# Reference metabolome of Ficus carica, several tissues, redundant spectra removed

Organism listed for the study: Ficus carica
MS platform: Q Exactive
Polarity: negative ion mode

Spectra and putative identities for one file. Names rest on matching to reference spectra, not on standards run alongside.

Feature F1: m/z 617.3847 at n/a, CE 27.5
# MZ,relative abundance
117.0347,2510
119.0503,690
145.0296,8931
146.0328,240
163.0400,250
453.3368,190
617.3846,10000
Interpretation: C39H54O6, [M-H]-: 3-O-E-p-coumaroyl alphitolic acid or an isomer (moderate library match). CC12CCC3C(C)(C)C(OC(=O)C=Cc4ccc(O)cc4)C(O)CC3(C)C1CCC1C3C(C(=C)C)CCC3(C(=O)O)CCC12C. (Lipids and lipid-like molecules / Prenol lipids).
Fragment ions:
  617.3846 = C39H53O6- (precursor)
  453.3368 = C30H45O3- (loss of C9H8O3)
  145.0296 = C9H5O2-
  119.0503 = C8H7O-

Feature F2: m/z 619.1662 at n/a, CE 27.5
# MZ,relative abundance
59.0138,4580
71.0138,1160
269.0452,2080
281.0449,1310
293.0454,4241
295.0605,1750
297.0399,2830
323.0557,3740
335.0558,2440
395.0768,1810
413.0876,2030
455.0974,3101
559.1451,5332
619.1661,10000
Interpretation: Composition C29H31O15-; not identified further. Class: Flavonoids.
Fragment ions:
  619.1661 = C29H31O15- (precursor)
  559.1451 = C27H27O13- (loss of C2H4O2)
  413.0876 = C21H17O9-
  395.0768 = C21H15O8-
  335.0558 = C19H11O6-
  323.0557 = C18H11O6-
  293.0454 = C17H9O5-
  269.0452 = C15H9O5-
  71.0138 = C3H3O2-
  59.0138 = C2H3O2-

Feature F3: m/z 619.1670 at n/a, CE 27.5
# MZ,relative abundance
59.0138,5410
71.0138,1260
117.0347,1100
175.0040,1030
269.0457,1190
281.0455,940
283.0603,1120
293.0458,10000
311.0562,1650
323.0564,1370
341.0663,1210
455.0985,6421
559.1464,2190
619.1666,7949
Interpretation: Composition C29H31O15-; not identified further. Class: Flavonoids.
Fragment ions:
  619.1666 = C29H31O15- (precursor)
  559.1464 = C27H27O13- (loss of C2H4O2)
  455.0985 = C23H19O10- (loss of C6H12O5)
  341.0663 = C18H13O7-
  323.0564 = C18H11O6-
  311.0562 = C17H11O6-
  293.0458 = C17H9O5-
  281.0455 = C16H9O5-
  269.0457 = C15H9O5-
  117.0347 = C8H5O-
  71.0138 = C3H3O2-
  59.0138 = C2H3O2-

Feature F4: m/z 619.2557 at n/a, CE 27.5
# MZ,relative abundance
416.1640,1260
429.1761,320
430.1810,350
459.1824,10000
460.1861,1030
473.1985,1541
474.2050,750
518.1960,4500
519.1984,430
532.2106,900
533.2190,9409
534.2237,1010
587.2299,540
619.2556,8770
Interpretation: No annotation.

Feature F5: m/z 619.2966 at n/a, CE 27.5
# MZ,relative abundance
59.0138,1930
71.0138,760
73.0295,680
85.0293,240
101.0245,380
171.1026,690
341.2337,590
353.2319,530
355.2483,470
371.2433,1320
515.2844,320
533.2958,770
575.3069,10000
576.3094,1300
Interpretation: Likely formula C29H48O14 ([M-H]-, ion C29H47O14-).
Fragment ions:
  575.3069 = C28H47O12- (loss of CO2)
  341.2337 = C19H33O5-
  171.1026 = C9H15O3-
  73.0295 = C3H5O2-
  71.0138 = C3H3O2-
  59.0138 = C2H3O2-

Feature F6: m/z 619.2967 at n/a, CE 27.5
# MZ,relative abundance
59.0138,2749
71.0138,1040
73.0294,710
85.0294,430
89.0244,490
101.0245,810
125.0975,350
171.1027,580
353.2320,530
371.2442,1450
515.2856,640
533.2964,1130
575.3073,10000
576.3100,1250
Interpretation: Likely formula C29H48O14 ([M-H]-, ion C29H47O14-).
Fragment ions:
  575.3073 = C28H47O12- (loss of CO2)
  533.2964 = C26H45O11- (loss of C3H2O3)
  515.2856 = C26H43O10- (loss of C3H4O4)
  371.2442 = C20H35O6-
  171.1027 = C9H15O3-
  101.0245 = C4H5O3-
  89.0244 = C3H5O3-
  85.0294 = C4H5O2-
  73.0294 = C3H5O2-
  71.0138 = C3H3O2-
  59.0138 = C2H3O2-

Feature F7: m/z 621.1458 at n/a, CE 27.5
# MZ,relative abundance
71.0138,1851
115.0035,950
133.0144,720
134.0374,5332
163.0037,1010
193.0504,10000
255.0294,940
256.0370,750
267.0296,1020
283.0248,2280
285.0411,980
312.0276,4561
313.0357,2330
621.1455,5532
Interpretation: Likely formula C28H30O16 ([M-H]-, ion C28H29O16-).
Fragment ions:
  621.1455 = C28H29O16- (precursor)
  313.0357 = C16H9O7-
  285.0411 = C15H9O6-
  193.0504 = C10H9O4-
  134.0374 = C8H6O2-•
  133.0144 = C4H5O5-
  115.0035 = C4H3O4-
  71.0138 = C3H3O2-

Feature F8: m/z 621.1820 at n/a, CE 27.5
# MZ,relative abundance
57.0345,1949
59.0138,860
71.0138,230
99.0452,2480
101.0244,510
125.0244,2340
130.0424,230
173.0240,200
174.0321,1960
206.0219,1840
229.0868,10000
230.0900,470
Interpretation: Likely formula C29H34O15 ([M-H]-, ion C29H33O15-).
Fragment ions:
  229.0868 = C14H13O3-
  206.0219 = C10H6O5-•
  174.0321 = C10H6O3-•
  125.0244 = C6H5O3-
  101.0244 = C4H5O3-
  99.0452 = C5H7O2-
  59.0138 = C2H3O2-
  57.0345 = C3H5O-
